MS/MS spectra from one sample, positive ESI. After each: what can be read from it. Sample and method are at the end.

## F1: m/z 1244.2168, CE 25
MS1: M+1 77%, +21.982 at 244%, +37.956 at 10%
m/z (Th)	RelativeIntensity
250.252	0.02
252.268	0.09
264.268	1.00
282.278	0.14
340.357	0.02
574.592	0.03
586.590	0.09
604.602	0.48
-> Ion formula C80H159N2O6+; adduct and structure open. Retention time: 13.4 min.
Peak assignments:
- 282.278 C18H36NO+
- 264.268 C18H34N+

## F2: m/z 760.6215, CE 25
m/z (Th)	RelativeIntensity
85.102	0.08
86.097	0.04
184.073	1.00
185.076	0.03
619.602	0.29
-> Ion formula C43H87NO7P+; adduct and structure open. Retention time: 13.0 min.
Peak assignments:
- 619.602 C41H79O3+
- 184.073 C5H15NO4P+
- 85.102 C6H13+

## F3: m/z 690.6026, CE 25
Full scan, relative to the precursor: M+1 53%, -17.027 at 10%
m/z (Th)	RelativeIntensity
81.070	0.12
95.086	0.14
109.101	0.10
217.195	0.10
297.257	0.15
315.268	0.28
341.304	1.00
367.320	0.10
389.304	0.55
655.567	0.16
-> Lipid: DG 18:0_22:4 (C43H76O5, [M+NH4]+). Retention time: 12.8 min.
Peak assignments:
- 655.567 C43H75O4+ (loss of H2O + NH3)
- 367.320 C23H43O3+
- 341.304 C21H41O3+
- 315.268 C22H35O+
- 297.257 C22H33+
- 217.195 C16H25+
- 109.101 C8H13+
- 95.086 C7H11+
- 81.070 C6H9+

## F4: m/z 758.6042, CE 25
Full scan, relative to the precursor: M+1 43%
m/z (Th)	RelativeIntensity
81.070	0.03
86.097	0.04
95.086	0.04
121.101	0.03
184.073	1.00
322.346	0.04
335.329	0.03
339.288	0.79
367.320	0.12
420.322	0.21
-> Ion formula C43H85NO7P+; adduct and structure open. Retention time: 12.9 min.
Peak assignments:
- 367.320 C23H43O3+
- 322.346 C22H44N+
- 184.073 C5H15NO4P+
- 95.086 C7H11+

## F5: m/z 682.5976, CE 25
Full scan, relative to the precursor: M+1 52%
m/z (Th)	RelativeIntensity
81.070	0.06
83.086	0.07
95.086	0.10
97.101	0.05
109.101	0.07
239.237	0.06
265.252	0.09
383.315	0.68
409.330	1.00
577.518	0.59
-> Ion C41H80NO6+, likely [M+NH4]+ of C41H76O6; structure open. Retention time: 13.5 min.
Peak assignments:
- 577.518 C37H69O4+
- 409.330 C25H45O4+
- 383.315 C23H43O4+
- 239.237 C16H31O+
- 109.101 C8H13+
- 97.101 C7H13+
- 95.086 C7H11+
- 83.086 C6H11+
- 81.070 C6H9+

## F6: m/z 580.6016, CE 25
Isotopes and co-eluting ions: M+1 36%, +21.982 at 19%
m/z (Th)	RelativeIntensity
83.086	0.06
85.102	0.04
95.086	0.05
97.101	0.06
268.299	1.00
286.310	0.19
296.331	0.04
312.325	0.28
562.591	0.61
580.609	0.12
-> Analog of Cer 38:0;O2; mass difference -15.9949, -O. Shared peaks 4, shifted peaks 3. Ion C38H78NO2+, neutral C38H77NO2. The scaffold is a hypothesis. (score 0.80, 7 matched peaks). Retention time: 13.2 min.
Peak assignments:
- 580.609 C38H78NO2+ precursor
- 562.591 C38H76NO+ (loss of H2O)
- 312.325 C20H42NO+
- 296.331 C20H42N+
- 268.299 C18H38N+
- 97.101 C7H13+
- 95.086 C7H11+

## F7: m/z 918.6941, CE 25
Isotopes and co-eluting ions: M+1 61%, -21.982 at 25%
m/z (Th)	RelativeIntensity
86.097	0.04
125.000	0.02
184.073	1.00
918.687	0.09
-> Lipid: PC 46:6 (C54H96NO8P, [M+H]+). Retention time: 12.7 min.
Peak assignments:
- 918.687 C54H97NO8P+ precursor
- 184.073 C5H15NO4P+
- 86.097 C5H12N+

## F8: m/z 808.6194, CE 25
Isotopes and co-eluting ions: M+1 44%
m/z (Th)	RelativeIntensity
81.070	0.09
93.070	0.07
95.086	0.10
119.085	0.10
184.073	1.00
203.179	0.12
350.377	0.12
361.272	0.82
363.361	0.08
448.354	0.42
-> Ion formula C47H87NO7P+; adduct and structure open. Retention time: 12.9 min.
Peak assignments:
- 448.354 C28H48O4+•
- 203.179 C15H23+
- 184.073 C5H15NO4P+
- 119.085 C9H11+
- 95.086 C7H11+
- 93.070 C7H9+
- 81.070 C6H9+

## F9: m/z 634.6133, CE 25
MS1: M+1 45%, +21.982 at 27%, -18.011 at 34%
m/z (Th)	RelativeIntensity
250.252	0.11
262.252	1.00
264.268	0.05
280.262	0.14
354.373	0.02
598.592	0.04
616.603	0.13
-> Ion C41H80NO3+, likely [M+H]+ of C41H79NO3; structure open. Likely class: Fatty Acyls. Retention time: 12.9 min.
Peak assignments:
- 616.603 C41H78NO2+ (loss of H2O)
- 262.252 C18H32N+
- 250.252 C17H32N+

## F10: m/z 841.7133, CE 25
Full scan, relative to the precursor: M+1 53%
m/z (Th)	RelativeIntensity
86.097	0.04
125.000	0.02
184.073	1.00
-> Lipid SM 44:2;O2 (C49H97N2O6P, [M+H]+); chains and positions are not fixed. Retention time: 12.9 min.
Peak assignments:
- 184.073 C5H15NO4P+
- 86.097 C5H12N+

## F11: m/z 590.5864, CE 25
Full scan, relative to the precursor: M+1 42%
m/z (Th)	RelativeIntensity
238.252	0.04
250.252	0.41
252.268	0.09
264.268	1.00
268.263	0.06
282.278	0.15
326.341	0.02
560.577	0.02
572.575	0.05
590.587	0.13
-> Ion formula C39H76NO2+; adduct and structure open. Retention time: 12.8 min.
Peak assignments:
- 590.587 C39H76NO2+ precursor
- 282.278 C18H36NO+
- 268.263 C17H34NO+
- 264.268 C18H34N+
- 252.268 C17H34N+
- 250.252 C17H32N+

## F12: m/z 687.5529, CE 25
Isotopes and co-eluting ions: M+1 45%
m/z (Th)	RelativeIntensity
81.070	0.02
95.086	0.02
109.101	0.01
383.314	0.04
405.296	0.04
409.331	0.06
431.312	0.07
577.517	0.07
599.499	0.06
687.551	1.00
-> Ion C41H76NaO6+, likely [M+Na]+ of C41H76O6; structure open. Retention time: 13.5 min.
Peak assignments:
- 687.551 C41H76NaO6+ precursor
- 599.499 C37H68NaO4+ (loss of C4H8O2)
- 577.517 C35H70NaO4+
- 431.312 C25H44NaO4+
- 383.314 C21H44NaO4+
- 109.101 C8H13+
- 95.086 C7H11+
- 81.070 C6H9+

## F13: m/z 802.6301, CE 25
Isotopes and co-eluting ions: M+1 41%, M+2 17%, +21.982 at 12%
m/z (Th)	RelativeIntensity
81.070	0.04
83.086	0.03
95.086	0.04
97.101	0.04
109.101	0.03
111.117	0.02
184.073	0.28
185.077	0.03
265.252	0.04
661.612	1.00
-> Ion formula C45H89NO8P+; adduct and structure open. Retention time: 13.3 min.
Peak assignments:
- 661.612 C43H81O4+
- 184.073 C5H15NO4P+
- 95.086 C7H11+

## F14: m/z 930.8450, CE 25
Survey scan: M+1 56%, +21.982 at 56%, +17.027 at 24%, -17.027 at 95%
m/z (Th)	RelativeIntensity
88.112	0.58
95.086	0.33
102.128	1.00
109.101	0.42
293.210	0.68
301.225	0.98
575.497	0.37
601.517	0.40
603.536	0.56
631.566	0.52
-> Ion formula C59H112NO6+; adduct and structure open. Retention time: 13.4 min.
Peak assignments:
- 631.566 C41H75O4+
- 603.536 C39H71O4+
- 601.517 C39H69O4+
- 109.101 C8H13+
- 95.086 C7H11+

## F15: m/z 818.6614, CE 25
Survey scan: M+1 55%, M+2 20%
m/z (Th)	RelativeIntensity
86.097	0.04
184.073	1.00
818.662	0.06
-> Fragments are those of a phosphatidylcholine. Mass fits PC 38:0, C46H92NO8P, as [M+H]+. Retention time: 12.9 min.
Peak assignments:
- 818.662 C46H93NO8P+ precursor
- 184.073 C5H15NO4P+

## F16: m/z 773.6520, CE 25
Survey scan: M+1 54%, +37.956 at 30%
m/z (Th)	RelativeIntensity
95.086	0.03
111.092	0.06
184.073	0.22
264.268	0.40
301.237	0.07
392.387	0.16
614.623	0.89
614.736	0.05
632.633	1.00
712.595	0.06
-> Ion formula C44H90N2O6P+; adduct and structure open. Retention time: 13.3 min.
Peak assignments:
- 632.633 C42H82NO2+
- 614.623 C42H80NO+
- 184.073 C5H15NO4P+
- 111.092 C6H11N2+

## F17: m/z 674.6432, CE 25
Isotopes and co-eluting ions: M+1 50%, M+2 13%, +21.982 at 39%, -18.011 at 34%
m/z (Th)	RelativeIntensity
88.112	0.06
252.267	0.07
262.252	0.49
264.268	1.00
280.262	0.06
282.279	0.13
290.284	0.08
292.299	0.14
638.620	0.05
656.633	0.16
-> Level 3: Cer 44:3;O2 | C44H83NO3 | [M+H]+. Sum composition; the individual chains are not resolved. Retention time: 13.4 min.
Peak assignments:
- 656.633 C44H82NO2+ (loss of H2O)
- 292.299 C20H38N+
- 290.284 C20H36N+
- 282.279 C18H36NO+
- 264.268 C18H34N+
- 88.112 C5H14N+

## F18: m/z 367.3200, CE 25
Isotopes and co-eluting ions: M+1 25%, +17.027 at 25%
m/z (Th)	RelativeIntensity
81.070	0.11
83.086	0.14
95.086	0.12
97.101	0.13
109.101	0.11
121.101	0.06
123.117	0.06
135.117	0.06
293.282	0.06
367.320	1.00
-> Ion formula C23H43O3+; adduct and structure open. Retention time: 13.0 min.
Peak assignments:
- 367.320 C23H43O3+ precursor
- 135.117 C10H15+
- 123.117 C9H15+
- 121.101 C9H13+
- 109.101 C8H13+
- 97.101 C7H13+
- 95.086 C7H11+
- 83.086 C6H11+
- 81.070 C6H9+

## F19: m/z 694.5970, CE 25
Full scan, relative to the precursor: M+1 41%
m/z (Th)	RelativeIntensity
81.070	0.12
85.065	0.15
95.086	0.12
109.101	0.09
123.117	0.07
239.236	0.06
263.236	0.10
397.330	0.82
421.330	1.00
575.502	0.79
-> Ion C42H80NO6+, likely [M+NH4]+ of C42H76O6; structure open. Retention time: 13.1 min.
Peak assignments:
- 575.502 C37H67O4+
- 421.330 C26H45O4+
- 397.330 C24H45O4+
- 263.236 C18H31O+
- 239.236 C16H31O+
- 123.117 C9H15+
- 109.101 C8H13+
- 95.086 C7H11+
- 85.065 C5H9O+
- 81.070 C6H9+

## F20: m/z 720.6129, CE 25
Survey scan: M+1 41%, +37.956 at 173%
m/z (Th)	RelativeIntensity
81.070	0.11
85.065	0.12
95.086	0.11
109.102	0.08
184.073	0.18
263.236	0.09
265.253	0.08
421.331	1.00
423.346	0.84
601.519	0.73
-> Best ion formula, uncertain: C44H82NO6+. Retention time: 13.2 min.
Peak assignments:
- 601.519 C39H69O4+
- 423.346 C26H47O4+
- 421.331 C26H45O4+
- 265.253 C18H33O+
- 263.236 C18H31O+
- 184.073 C9H12O4+•
- 109.102 C8H13+
- 95.086 C7H11+
- 85.065 C5H9O+
- 81.070 C6H9+

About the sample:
Source: Mus musculus
Mass spectrometer: Thermo Q Exactive Plus Orbitrap
Time: 3 h NAC
Genotype: wild type
Treatment: 24 h fasting then N-acetylcysteine
Method: positive mode, reversed phase C18
Material: liver
This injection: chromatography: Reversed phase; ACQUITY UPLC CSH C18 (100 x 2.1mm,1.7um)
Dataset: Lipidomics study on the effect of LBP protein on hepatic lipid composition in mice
